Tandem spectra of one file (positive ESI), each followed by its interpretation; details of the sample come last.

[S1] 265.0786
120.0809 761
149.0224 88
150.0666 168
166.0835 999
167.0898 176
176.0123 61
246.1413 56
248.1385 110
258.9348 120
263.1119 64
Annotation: C10H14N2NaO5+; most likely C10H14N2O5 as [M+Na]+. No structure assigned. This ion alone may not settle the call. Estimated probability 0.90. Eluted at 1.0 min.
Assigned peaks: 120.0809: C8H10N+ (C2H4NNaO5 lost) | 149.0224: C8H5O3+ (C2H9N2NaO2 lost) | 166.0835: C7H13NNaO2+ (C3HNO3 lost)

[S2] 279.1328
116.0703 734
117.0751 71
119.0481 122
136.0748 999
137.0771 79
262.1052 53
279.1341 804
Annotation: C14H18N2O4, [M+H]+: tyrosyl-proline or an isomer (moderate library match). NC(Cc1ccc(O)cc1)C(=O)N1CCCC1C(=O)O. Eluted at 2.0 min.
Assigned peaks: 116.0703: C5H10NO2+ (C9H9NO2 lost) | 119.0481: C8H7O+ (C6H12N2O3 lost) | 136.0748: C8H10NO+ (C6H9NO3 lost) | 262.1052: C14H16NO4+ (NH3 lost) | 279.1341: C14H19N2O4+ (precursor)

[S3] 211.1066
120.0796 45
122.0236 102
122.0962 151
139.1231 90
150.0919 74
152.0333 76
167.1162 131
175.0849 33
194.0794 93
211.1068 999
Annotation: C10H15N2O3+; most likely C10H14N2O3 as [M+H]+. No structure assigned. Estimated probability 0.72. Eluted at 2.3 min.
Candidates for C10H14N2O3 [M+H]+, with the chance of each: NCCCCn1c(C=O)ccc1C(=O)O (in silico) (0.17) | not listed (0.83)
Assigned peaks: 120.0796: C8H10N+ (C2H5NO3 lost) | 122.0236: C6H4NO2+ (C4H11NO lost) | 122.0962: C8H12N+ (C2H3NO3 lost) | 139.1231: C8H15N2+ (C2O3 lost) | 150.0919: C9H12NO+ (CH3NO2 lost) | 152.0333: C7H6NO3+ (C3H9N lost) | 167.1162: C9H15N2O+ (CO2 lost) | 175.0849: C10H11N2O+ (2 H2O lost) | 194.0794: C10H12NO3+ (NH3 lost) | 211.1068: C10H15N2O3+ (precursor)

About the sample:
Sample origin: Homo sapiens
Mass spectrometer: maXis
Study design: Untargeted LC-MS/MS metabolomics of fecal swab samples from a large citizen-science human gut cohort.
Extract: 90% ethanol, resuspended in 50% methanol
Material: feces
Clinical group: unhealthy (not otherwise specified)
Project: AmericanGut3K dataset
Keywords: Fecal
